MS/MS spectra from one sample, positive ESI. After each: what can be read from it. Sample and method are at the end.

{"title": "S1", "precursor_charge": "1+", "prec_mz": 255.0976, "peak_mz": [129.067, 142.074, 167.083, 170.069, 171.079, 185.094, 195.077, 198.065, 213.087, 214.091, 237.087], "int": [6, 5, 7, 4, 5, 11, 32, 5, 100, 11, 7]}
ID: Ion formula probably C11H15N2O5+. RT = 273 s.
Peak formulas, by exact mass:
- 237.087 C11H13N2O4+ (loss of H2O)
- 213.087 C9H13N2O4+ (loss of C2H2O)
- 195.077 C9H11N2O3+ (loss of C2H4O2)
- 185.094 C8H13N2O3+ (loss of C3H2O2)
- 167.083 C8H11N2O2+ (loss of C3H4O3)
- 129.067 C5H9N2O2+

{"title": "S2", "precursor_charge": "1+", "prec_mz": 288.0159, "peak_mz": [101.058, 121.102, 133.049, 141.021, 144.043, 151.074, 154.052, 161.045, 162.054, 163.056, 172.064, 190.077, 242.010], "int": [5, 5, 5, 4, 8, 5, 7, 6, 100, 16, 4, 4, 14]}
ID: Likely formula C10H9NO7S ([M+H]+, ion C10H10NO7S+). RT = 76 s.
Peak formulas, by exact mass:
- 242.010 C9H8NO5S+ (loss of CH2O2)
- 162.054 C9H8NO2+
- 144.043 C9H6NO+
Chance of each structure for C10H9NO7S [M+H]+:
- O=C(O)CC1C(=O)Nc2ccc(OS(=O)(=O)O)cc21 (in silico) 17%
- something else 83%

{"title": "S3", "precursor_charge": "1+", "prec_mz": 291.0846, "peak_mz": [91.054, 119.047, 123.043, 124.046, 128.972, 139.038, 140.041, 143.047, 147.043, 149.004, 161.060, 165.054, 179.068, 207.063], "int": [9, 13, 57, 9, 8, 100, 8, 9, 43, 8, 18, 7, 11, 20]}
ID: Level 3: C15H14O6 | [M+H]+ | epicatechin or isomer | Oc1cc(O)c2c(c1)OC(c1ccc(O)c(O)c1)C(O)C2 The spectrum does not separate it from 3`,4,4`,5,7-Pentahydroxyflavan (Oc1cc(O)c2c(c1)OC(c1ccc(O)c(O)c1)CC2O). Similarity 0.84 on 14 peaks. RT = 148 s.
Peak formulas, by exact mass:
- 207.063 C11H11O4+ (loss of C4H4O2)
- 165.054 C9H9O3+
- 161.060 C10H9O2+
- 147.043 C9H7O2+
- 139.038 C7H7O3+
- 123.043 C7H7O2+

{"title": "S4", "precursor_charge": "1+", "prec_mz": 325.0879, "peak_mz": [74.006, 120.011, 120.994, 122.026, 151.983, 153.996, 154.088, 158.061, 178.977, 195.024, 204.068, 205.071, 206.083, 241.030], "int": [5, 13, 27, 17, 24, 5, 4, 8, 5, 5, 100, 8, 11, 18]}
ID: Likely formula C11H20N2O5S2 ([M+H]+, ion C11H21N2O5S2+). Likely class: Carboxylic acids and derivatives. RT = 63 s.
Peak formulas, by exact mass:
- 241.030 C6H13N2O4S2+ (loss of C5H8O)
- 204.068 C8H14NO3S+
- 178.977 C3H3N2O5S+
- 158.061 C10H8NO+
- 154.088 C8H12NO2+
- 153.996 C6H4NO2S+
- 151.983 C3H6NO2S2+
- 122.026 C3H8NO2S+
- 120.994 C3H5O3S+
- 120.011 C3H6NO2S+
- 74.006 C2H4NS+
Chance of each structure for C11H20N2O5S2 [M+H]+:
- CCCCC(=O)NC(CSSCC(N)C(=O)O)C(=O)O (in silico) 22%
- something else 78%

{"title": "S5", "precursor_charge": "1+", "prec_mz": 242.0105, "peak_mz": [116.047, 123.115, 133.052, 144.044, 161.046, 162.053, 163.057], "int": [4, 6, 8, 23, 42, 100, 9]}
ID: Likely formula C9H7NO5S ([M+H]+, ion C9H8NO5S+). RT = 147 s.
Peak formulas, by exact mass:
- 162.053 C9H8NO2+ (loss of SO3)
- 144.044 C9H6NO+ (loss of H2O4S)
Chance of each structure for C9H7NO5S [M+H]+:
- (2-oxo-1H-quinolin-8-yl) hydrogen sulfate, O=c1ccc2cccc(OS(=O)(=O)O)c2[nH]1 24%
- (8-hydroxyquinolin-5-yl) hydrogen sulfate, O=S(=O)(O)Oc1ccc(O)c2ncccc12 10%
- 2,8-Quinolinediol 2-sulfate, O=S(=O)(O)Oc1ccc2cccc(O)c2n1 3%
- something else 63%

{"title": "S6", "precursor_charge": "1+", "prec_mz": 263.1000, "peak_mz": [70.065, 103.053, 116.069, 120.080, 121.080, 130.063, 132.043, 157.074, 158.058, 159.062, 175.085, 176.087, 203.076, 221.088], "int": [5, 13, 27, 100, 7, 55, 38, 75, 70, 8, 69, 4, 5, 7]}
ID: Ion formula C13H15N2O4+; adduct and structure open. RT = 160 s.
Peak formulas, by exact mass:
- 158.058 C10H8NO+
- 130.063 C9H8N+
- 120.080 C8H10N+
- 116.069 C5H10NO2+
- 103.053 C8H7+
- 70.065 C4H8N+
Chance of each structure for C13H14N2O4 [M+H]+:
- CC(=O)N1C(C(=O)O)CC2(O)c3ccccc3NC12 16%
- something else 84%

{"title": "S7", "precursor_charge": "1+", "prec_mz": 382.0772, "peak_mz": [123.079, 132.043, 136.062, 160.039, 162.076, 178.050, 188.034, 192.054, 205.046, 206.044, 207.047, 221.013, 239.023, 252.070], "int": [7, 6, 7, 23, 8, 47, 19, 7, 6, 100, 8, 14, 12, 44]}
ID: Likely formula C16H15NO10 ([M+H]+, ion C16H16NO10+). RT = 60 s.
Peak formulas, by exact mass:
- 206.044 C10H8NO4+
- 188.034 C10H6NO3+
- 178.050 C9H8NO3+
- 160.039 C9H6NO2+
- 136.062 C4H10NO4+
- 132.043 C8H6NO+
- 123.079 C8H11O+

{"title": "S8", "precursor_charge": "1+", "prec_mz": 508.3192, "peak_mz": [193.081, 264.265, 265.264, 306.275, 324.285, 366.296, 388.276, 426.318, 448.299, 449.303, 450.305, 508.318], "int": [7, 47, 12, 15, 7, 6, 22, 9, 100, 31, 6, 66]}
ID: Likely formula C26H47NO7 ([M+Na]+, ion C26H47NNaO7+). Likely class: Carboxylic acids and derivatives. RT = 496 s.
Peak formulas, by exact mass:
- 508.318 C26H47NNaO7+ precursor
- 448.299 C24H43NNaO5+ (loss of C2H4O2)
- 366.296 C20H41NNaO3+
- 324.285 C18H39NNaO2+
- 306.275 C18H37NNaO+
- 264.265 C16H35NNa+
Chance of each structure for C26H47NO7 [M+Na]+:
- [(2S,3S,4R)-2-acetamido-3,4-diacetyloxyoctadecyl] acetate, CCCCCCCCCCCCCCC(OC(C)=O)C(OC(C)=O)C(COC(C)=O)NC(C)=O 33%
- CC(=O)NC(COC(C)=O)C(OC(C)=O)C(CCCCCCCCCCCC(C)C)OC(C)=O (in silico) 7%
- [(2R,3R,6S)-2-acetamido-3,6-diacetyloxyoctadecyl] acetate, CCCCCCCCCCCCC(CCC(OC(C)=O)C(COC(C)=O)NC(C)=O)OC(C)=O 5%
- something else 55%

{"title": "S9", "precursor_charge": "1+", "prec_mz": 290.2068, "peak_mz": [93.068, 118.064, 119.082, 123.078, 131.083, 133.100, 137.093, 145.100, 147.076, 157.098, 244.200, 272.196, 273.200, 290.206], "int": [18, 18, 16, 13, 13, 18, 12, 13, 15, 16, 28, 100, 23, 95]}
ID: Level 4: C13H27N3O4 | [M+H]+. RT = 274 s.
Peak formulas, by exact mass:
- 290.206 C13H28N3O4+ precursor
- 272.196 C13H26N3O3+ (loss of H2O)
- 244.200 C12H26N3O2+ (loss of CH2O2)
- 157.098 C7H13N2O2+
- 147.076 C5H11N2O3+
- 145.100 C11H13+
- 137.093 C4H13N2O3+
- 133.100 C10H13+
- 131.083 C5H11N2O2+
- 123.078 C3H11N2O3+
- 119.082 C4H11N2O2+
- 118.064 C8H8N+
- 93.068 C7H9+

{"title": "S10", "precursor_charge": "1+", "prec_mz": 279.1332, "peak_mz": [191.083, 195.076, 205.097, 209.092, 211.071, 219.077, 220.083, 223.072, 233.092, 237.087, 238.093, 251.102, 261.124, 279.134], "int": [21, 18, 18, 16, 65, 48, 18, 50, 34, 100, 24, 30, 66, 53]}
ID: Level 4: C14H19N2O4+. RT = 229 s.
Peak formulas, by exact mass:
- 279.134 C14H19N2O4+ precursor
- 261.124 C14H17N2O3+ (loss of H2O)
- 251.102 C12H15N2O4+ (loss of C2H4)
- 237.087 C11H13N2O4+ (loss of C3H6)
- 233.092 C12H13N2O3+ (loss of C2H6O)
- 223.072 C10H11N2O4+ (loss of C4H8)
- 219.077 C11H11N2O3+ (loss of C3H8O)
- 211.071 C9H11N2O4+ (loss of C5H8)
- 209.092 C10H13N2O3+ (loss of C4H6O)
- 205.097 C11H13N2O2+ (loss of C3H6O2)
- 195.076 C9H11N2O3+ (loss of C5H8O)
- 191.083 C10H11N2O2+ (loss of C4H8O2)

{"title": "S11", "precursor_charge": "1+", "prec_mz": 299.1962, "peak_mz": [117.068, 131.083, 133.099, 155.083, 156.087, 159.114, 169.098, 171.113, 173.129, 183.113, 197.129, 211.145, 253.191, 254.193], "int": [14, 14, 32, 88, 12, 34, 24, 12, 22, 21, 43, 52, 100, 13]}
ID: Precursor ion composition C15H27N2O4+; no structure assigned. RT = 370 s.
Peak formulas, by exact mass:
- 253.191 C14H25N2O2+ (loss of CH2O2)
- 211.145 C11H19N2O2+ (loss of C4H8O2)
- 197.129 C10H17N2O2+
- 183.113 C9H15N2O2+
- 173.129 C8H17N2O2+
- 171.113 C8H15N2O2+
- 169.098 C8H13N2O2+
- 159.114 C7H15N2O2+
- 155.083 C7H11N2O2+
- 133.099 C5H13N2O2+
- 131.083 C5H11N2O2+
- 117.068 C9H9+

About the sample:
Organism: Mus musculus
Mass spectrometer: maXis
Preparation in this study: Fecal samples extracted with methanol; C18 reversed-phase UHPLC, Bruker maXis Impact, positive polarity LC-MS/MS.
Sample: material: feces; method: C18 RP-UHPLC, positive mode, maXis Impact; extract: methanol
Title: SEED Mouse Fecal
